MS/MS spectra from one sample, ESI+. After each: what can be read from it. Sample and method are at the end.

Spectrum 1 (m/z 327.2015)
87.044 2
89.059 92 C4H9O2+ (*CCOCCO)
90.062 4
107.069 3
131.069 2
133.086 98 C6H13O3+ (*CCOCCOCCO)
134.089 6
177.112 41 C8H17O4+ (*CCOCCOCCOCCO)
178.116 4
195.123 3
221.138 8 C10H21O5+ (*CCOCCOCCOCCOCCO)
239.149 7 C10H23O6+ (*OCCOCCOCCOCCOCCO)
240.152 1
283.175 9 C12H27O7+ (C2H4O lost)
284.181 1
327.201 100 C14H31O8+ precursor
What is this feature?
Best structure, with high confidence: heptaethylene glycol, OCCOCCOCCOCCOCCOCCOCCO (C14H30O8, [M+H]+). Class: Organooxygen compounds. (p = 0.96). Elutes at 2.4 min.
Possible structures for C14H30O8 [M+H]+ (probability): heptaethylene glycol, OCCOCCOCCOCCOCCOCCOCCO (96%) | not listed (4%)

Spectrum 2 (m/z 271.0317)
92.049 13 C6H6N+ (*c1ccc(N)cc1)
108.043 16 C6H6NO+
109.048 1
110.059 1
116.027 6 C3H6N3S+
156.011 100 C6H6NO2S+ (*S(=O)(=O)c1ccc(N)cc1)
157.014 8
158.007 2
271.032 50 C9H11N4O2S2+ precursor
Identity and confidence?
Neutral formula C9H10N4O2S2 ([M+H]+); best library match sulfamethizole, SMILES Cc1nnc(NS(=O)(=O)c2ccc(N)cc2)s1. Compound class: Benzene and substituted derivatives. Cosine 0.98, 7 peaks. Elutes at 2.5 min.

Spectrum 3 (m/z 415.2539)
87.043 3 C4H7O2+
89.059 75 C4H9O2+ (*CCOCCO)
90.062 3
107.070 2 C4H11O3+ (*OCCOCCO)
131.069 3 C6H11O3+
133.085 99 C6H13O3+ (*CCOCCOCCO)
134.089 7
175.096 3 C8H15O4+
177.112 55 C8H17O4+ (*CCOCCOCCOCCO)
178.115 5
195.122 1 C8H19O5+ (*OCCOCCOCCOCCO)
221.138 17 C10H21O5+ (*CCOCCOCCOCCOCCO)
222.142 2
239.148 3 C10H23O6+ (*OCCOCCOCCOCCOCCO)
265.164 6 C12H25O6+ (*CCOCCOCCOCCOCCOCCO)
283.175 4 C12H27O7+ (*OCCOCCOCCOCCOCCOCCO)
309.191 4 C14H29O7+ (*CCOCCOCCOCCOCCOCCOCCO)
327.201 8 C14H31O8+ (*OCCOCCOCCOCCOCCOCCOCCO)
328.205 1
371.227 9 C16H35O9+ (C2H4O lost)
372.231 1
415.254 100 C18H39O10+ precursor
Best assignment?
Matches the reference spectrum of Nonaethylene glycol. Formula C18H38O10, ion [M+H]+, structure C(CO)OCCOCCOCCOCCOCCOCCOCCOCCO. Belongs to Organic oxygen compounds > Organooxygen compounds. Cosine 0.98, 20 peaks. Elutes at 2.6 min.

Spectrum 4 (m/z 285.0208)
79.013 1
92.048 16 C6H6N+
108.043 12
110.061 2
111.066 1
120.056 1
130.015 6
141.095 1
156.011 100 C6H6NO2S+
157.016 6
158.007 4
185.095 1
214.083 1
285.020 51 C10H10ClN4O2S+ precursor
Annotation?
Neutral formula C10H9ClN4O2S ([M+H]+); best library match Sulfachloropyridazine, SMILES N(c1ccc(Cl)nn1)S(=O)(=O)c1ccc(N)cc1. The spectrum does not separate it from Sulfaclozine (Nc1ccc(S(=O)(=O)Nc2cncc(Cl)n2)cc1). Belongs to Benzene and substituted derivatives. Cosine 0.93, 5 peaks. Elutes at 2.8 min.

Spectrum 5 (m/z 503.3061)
87.043 6 C4H7O2+
89.059 68 C4H9O2+ (*CCOCCO)
90.063 4
107.070 2 C4H11O3+ (*OCCOCCO)
117.091 1 C6H13O2+
131.070 5 C6H11O3+
133.085 100 C6H13O3+ (*CCOCCOCCO)
134.089 7
175.096 4 C8H15O4+
177.112 65 C8H17O4+ (*CCOCCOCCOCCO)
178.116 5
219.122 3
221.138 20 C10H21O5+ (*CCOCCOCCOCCOCCO)
222.142 2
239.148 2 C10H23O6+ (*OCCOCCOCCOCCOCCO)
265.165 9
266.170 1
283.175 4 C12H27O7+ (*OCCOCCOCCOCCOCCOCCO)
309.191 6
327.202 4
353.216 4
371.227 3
397.244 2
415.253 5
416.257 1
459.281 6
460.283 2
503.306 95 C22H47O12+ precursor
Best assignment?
C22H46O12, seen as [M+H]+. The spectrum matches undecaethylene glycol, OCCOCCOCCOCCOCCOCCOCCOCCOCCOCCOCCO (MSI level 2). (Organic oxygen compounds / Organooxygen compounds). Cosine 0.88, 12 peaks. Elutes at 2.8 min.

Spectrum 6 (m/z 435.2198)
87.043 16 C4H7O2+
89.059 73 C4H9O2+
102.067 14
103.038 9 C4H7O3+
133.085 76 C6H13O3+
144.076 7
155.100 21
166.091 9
168.106 6
177.111 42 C8H17O4+
188.101 5
195.090 10
199.098 6
199.125 21
210.120 8
217.111 8
221.138 52 C10H21O5+
239.148 5 C10H23O6+
243.151 8
254.141 8
265.164 11 C12H25O6+
283.173 5
406.250 6
428.264 16
428.775 6
432.716 6
433.204 6
435.220 100 C18H36NaO10+ precursor
Identity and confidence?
Ion formula C18H36NaO10+; adduct and structure open. This ion alone may not settle the call. (p = 0.91). Elutes at 3.3 min.

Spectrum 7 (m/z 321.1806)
83.085 11 C6H11+
108.079 19
126.090 29 C7H12NO+
127.094 2
134.098 2
136.075 30 C8H10NO+
150.090 52 C9H12NO+
168.102 99 C9H14NO2+
169.104 11
177.003 2
178.086 50 C10H12NO2+
179.088 5
196.098 37
197.099 7
220.122 1
233.165 9 C14H21N2O+ (C3H4O3 lost)
261.160 6
275.176 27
276.177 5
285.159 2
293.185 37 C16H25N2O3+ (CO lost)
294.186 9
295.188 2
303.170 92
304.171 15
305.173 3
319.147 2
321.180 100 C17H25N2O4+ precursor
Which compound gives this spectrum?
C17H25N2O4+; most likely C17H24N2O4 as [M+H]+. No structure assigned. (p = 0.91). Elutes at 3.5 min.

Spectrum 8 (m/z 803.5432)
171.136 1
309.257 2
310.264 2
355.264 2
356.266 3
373.272 3
374.280 3
391.285 4
392.289 4
393.293 1
408.313 2
409.317 2
413.266 100 C26H37O4+
414.270 29
415.274 4
431.279 4
803.544 10 C48H76NaO8+ precursor
Best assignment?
Ion formula C48H76NaO8+; adduct and structure open. Class: Steroids and steroid derivatives. (p = 1.00). Elutes at 5.1 min.

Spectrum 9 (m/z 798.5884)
199.149 1
201.165 3
213.166 2
215.180 2
309.259 22
310.263 6
319.245 3
327.273 1
337.254 7
338.258 2
355.263 31
356.266 6
373.275 42 C27H35N+•
374.276 9
375.284 3
391.284 82 C27H37NO+•
392.288 24
393.293 2
408.312 40
409.313 11
410.313 2
413.267 100 C26H37O4+
414.272 9
431.275 3
605.400 2
605.893 3
795.462 2
798.592 4 C48H80NO8+ precursor
What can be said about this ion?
Ion formula C48H80NO8+; adduct and structure open. This ion alone may not settle the call. (p = 0.94). Elutes at 5.1 min.

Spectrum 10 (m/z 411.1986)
79.056 1
81.069 1 C6H9+
83.010 1 C2H4NaO2+
91.053 1 C7H7+
93.069 3 C7H9+
107.086 3 C8H11+
111.078 1 C5H12NaO+
121.102 3
127.116 1
132.092 1
149.132 13 C11H17+
150.137 3
159.127 1
168.143 1
183.132 1
185.153 1
189.163 1
233.233 1
243.200 1
269.183 1
289.173 1
291.156 2 C15H24NaO4+
349.202 1
351.177 17 C17H28NaO6+ (C2H4O2 lost)
352.175 2
405.159 1
409.218 7
411.199 100 C19H32NaO8+ precursor
Identity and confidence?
C19H32NaO8+; most likely C19H32O8 as [M+Na]+. No structure assigned. Class: Carboxylic acids and derivatives. (p = 0.96). Elutes at 5.3 min.

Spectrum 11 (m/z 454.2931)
95.083 1
142.026 1
155.009 2
198.047 1
216.063 5 C5H15NO6P+
239.238 1
282.278 10 C18H36NO+
283.280 3
313.273 100 C19H37O3+
314.277 21
315.278 2
393.242 9
394.245 1
436.282 23 C21H43NO6P+ (H2O lost)
437.285 5
438.292 1
454.291 54 C21H45NO7P+ precursor
Which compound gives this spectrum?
Lipid: LPE 16:0 (C21H44NO7P, [M+H]+). Branching and the place of the chain on the backbone are not determined. Elutes at 5.8 min.

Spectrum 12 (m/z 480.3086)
98.984 3
115.117 3
133.091 3
139.142 3
155.010 4 C3H8O5P+
165.092 5
174.152 4
178.166 3
213.185 3
216.063 3
265.254 3
273.179 3
308.297 10
309.313 3
327.673 3
334.277 3
339.290 100
340.200 3
340.294 22
417.957 3
419.253 7 C21H40O6P+ (C2H7NO lost)
425.344 4
425.379 3
445.266 3
462.299 17
463.326 3
464.301 3
480.309 65 C23H47NO7P+ precursor
What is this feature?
Fragments are those of a lysophosphatidylethanolamine. Mass fits LPE 18:1, C23H46NO7P, as [M+H]+. Elutes at 5.9 min.

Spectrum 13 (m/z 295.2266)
79.054 7
81.069 7 C6H9+
93.068 7
95.085 8 C7H11+
99.080 23 C6H11O+
107.085 7 C8H11+
109.101 4 C8H13+
121.100 10 C9H13+
127.112 3
133.101 4 C10H13+
135.116 20 C10H15+
137.097 3
149.133 5 C11H17+
151.111 12 C10H15O+
153.126 3
161.133 6
163.113 3
163.148 2 C12H19+
177.128 2 C12H17O+
179.143 94 C12H19O+
180.146 16
195.135 5
199.147 2
221.154 4
235.170 4
259.206 5 C18H27O+ (2 H2O lost)
277.216 100 C18H29O2+ (H2O lost)
278.220 22
What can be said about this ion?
C18H30O3, seen as [M+H]+: FA 18:3;O. Only the carbons, unsaturation and extra oxygens of the chain are known. (fatty acid). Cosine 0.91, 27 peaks. Elutes at 6.0 min.

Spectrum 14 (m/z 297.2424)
81.069 15 C6H9+
91.053 4
93.069 7 C7H9+
95.084 14
97.064 5 C6H9O+
99.080 35 C6H11O+
107.087 4
109.098 4
121.103 6
123.118 8
127.109 5
131.084 5
135.115 4
139.110 14 C9H15O+
145.100 4
147.116 11 C11H15+
149.131 5
163.110 5
163.149 9
165.125 5
169.122 4 C10H17O2+
181.160 4
243.206 4
251.237 7
261.221 9 C18H29O+ (2 H2O lost)
279.231 100 C18H31O2+ (H2O lost)
280.232 18
297.241 19 C18H33O3+ precursor
Best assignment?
C18H33O3+; most likely C18H32O3 as [M+H]+. No structure assigned. (p = 0.94). Elutes at 6.3 min.

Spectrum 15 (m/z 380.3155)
84.086 8
98.105 9
100.076 27 C5H10NO+
118.086 100 C5H12NO2+
127.056 7
133.102 5
135.044 10 C8H7O2+
135.110 11
163.147 9 C12H19+
175.111 7 C12H15O+
177.164 8 C13H21+
179.144 7
203.176 11
245.219 6
247.216 5
263.227 5
312.792 5
334.311 12
362.294 6
362.321 5
364.320 7
365.314 9
378.340 9
Annotation?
C23H42NO3+; most likely C23H41NO3 as [M+H]+. No structure assigned. (p = 0.91). Elutes at 7.1 min.

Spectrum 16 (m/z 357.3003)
79.053 3
81.069 5
83.085 6 C6H11+
93.069 4 C7H9+
95.085 14 C7H11+
97.102 9
99.080 4 C6H11O+
107.085 6 C8H11+
109.101 14 C8H13+
111.116 4 C8H15+
121.102 13
122.106 4
135.117 17 C10H15+
137.131 4 C10H17+
139.108 5
143.143 4 C9H19O+
149.131 13 C11H17+
151.151 4
163.149 5
165.168 6
177.165 6
247.242 31 C18H31+
265.252 100 C18H33O+ (C3H8O3 lost)
266.254 25
283.263 11 C18H35O2+ (C3H6O2 lost)
339.290 55
340.292 18
357.304 10
Annotation?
[M+H]+ of MG 18:1, C21H40O4; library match, given at the level the spectrum supports. Double-bond position and branching are not determined. (monoacylglycerol). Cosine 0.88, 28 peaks. Elutes at 7.3 min.

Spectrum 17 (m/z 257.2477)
81.069 10 C6H9+
83.083 7
85.101 28 C6H13+
89.059 34
95.084 6 C7H11+
96.088 4
97.099 5
101.061 6
103.075 15 C5H11O2+
107.089 8
109.101 4 C8H13+
110.108 4
111.080 6 C7H11O+
115.072 6
117.092 11
123.115 6
125.134 4
135.106 4
139.109 5
149.134 9
159.137 8 C9H19O2+ (C7H14 lost)
163.132 7
163.149 5
177.141 4
187.162 4
220.209 4
229.225 4
257.247 100 C16H33O2+ precursor
Best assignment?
Ion formula C16H33O2+; adduct and structure open. Class: Fatty Acyls. (p = 1.00). Elutes at 7.6 min.
Possible structures for C16H32O2 [M+H]+ (probability): Methyl pentadecanoate, CCCCCCCCCCCCCCC(=O)OC (25%) | not listed (75%)

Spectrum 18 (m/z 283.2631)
81.069 19 C6H9+
83.085 35 C6H11+
85.101 39 C6H13+
95.085 27 C7H11+
97.064 28 C6H9O+
97.101 28 C7H13+
109.099 27
111.116 21 C8H15+
121.101 18 C9H13+
125.096 32 C8H13O+
135.116 33 C10H15+
139.111 36 C9H15O+
143.107 17 C8H15O2+
149.131 46
153.126 41 C10H17O+
163.148 36
167.143 43 C11H19O+
171.137 17 C10H19O2+
177.166 20
181.157 20 C12H21O+
185.154 21
191.180 24
209.190 21 C14H25O+ (C4H10O lost)
247.242 100 C18H31+ (2 H2O lost)
248.245 27
265.252 97 C18H33O+ (H2O lost)
266.254 29
283.262 22 C18H35O2+ precursor
Best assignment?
Ion formula C18H35O2+; adduct and structure open. (p = 1.00). Elutes at 7.7 min.

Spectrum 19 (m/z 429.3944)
81.069 1
95.084 1
99.117 1
109.100 100 C8H13+
110.085 1
110.106 8
121.100 1
127.111 14 C8H15O+
128.115 2
194.995 2
205.120 1
229.011 1
233.003 1
267.267 7 C18H35O+
268.275 3
325.324 1
379.315 1
393.374 14
394.374 4
411.380 7
412.386 2
427.260 1
427.311 5
Annotation?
C26H53O4+; most likely C26H52O4 as [M+H]+. No structure assigned. Class: Fatty Acyls. (p = 0.98). Elutes at 8.4 min.

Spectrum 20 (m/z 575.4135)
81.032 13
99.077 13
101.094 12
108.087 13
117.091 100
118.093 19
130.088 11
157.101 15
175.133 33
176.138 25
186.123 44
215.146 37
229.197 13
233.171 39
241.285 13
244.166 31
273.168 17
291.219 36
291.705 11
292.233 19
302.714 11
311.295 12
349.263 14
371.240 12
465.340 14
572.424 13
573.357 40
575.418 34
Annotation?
Not annotated. Elutes at 8.9 min.

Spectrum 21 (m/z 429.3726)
81.068 3
95.086 4
121.064 4 C8H9O+
123.078 3
136.089 4
137.093 5
137.130 3
149.094 5
151.074 7 C9H11O2+
163.111 12 C11H15O+
164.084 9
165.090 97 C10H13O2+
166.096 10
167.071 13
175.111 3
177.091 16 C11H13O2+
179.106 5 C11H15O2+
191.104 9
205.122 10 C13H17O2+
207.100 4
219.139 7
233.154 3
289.216 4 C19H29O2+
373.309 4 C25H41O2+ (C4H8 lost)
411.356 6
413.359 3
427.305 14
429.372 100 C29H49O2+ precursor
Annotation?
Ion formula C29H49O2+; adduct and structure open. (p = 0.99). Elutes at 9.2 min.

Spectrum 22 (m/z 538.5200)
87.043 11
99.116 4
111.122 6
183.114 6
189.162 5
247.245 7
252.272 12
255.251 7
256.261 9
263.175 4
264.268 100 C18H34N+
265.271 22
281.297 10
282.244 4
282.280 31
371.356 4
415.270 4
489.804 7
490.494 4
502.498 6
520.453 6
520.509 69
521.509 25
522.513 5
524.480 4
536.436 8
536.531 12
536.572 6
What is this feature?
Cer 18:1;O2/16:0, C34H67NO3, [M+H]+; ceramide by its class-specific fragments. Double-bond positions are not determined. Elutes at 9.9 min.

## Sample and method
Source: Homo sapiens
Mass spectrometer: maXis impact HD
Preparation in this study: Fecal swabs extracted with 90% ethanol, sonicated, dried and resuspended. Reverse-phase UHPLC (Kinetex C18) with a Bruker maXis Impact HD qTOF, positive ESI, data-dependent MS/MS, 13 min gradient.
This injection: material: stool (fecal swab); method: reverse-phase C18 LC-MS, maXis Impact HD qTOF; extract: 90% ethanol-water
Title: American Gut Phase 1 - Metabolomics
Accession: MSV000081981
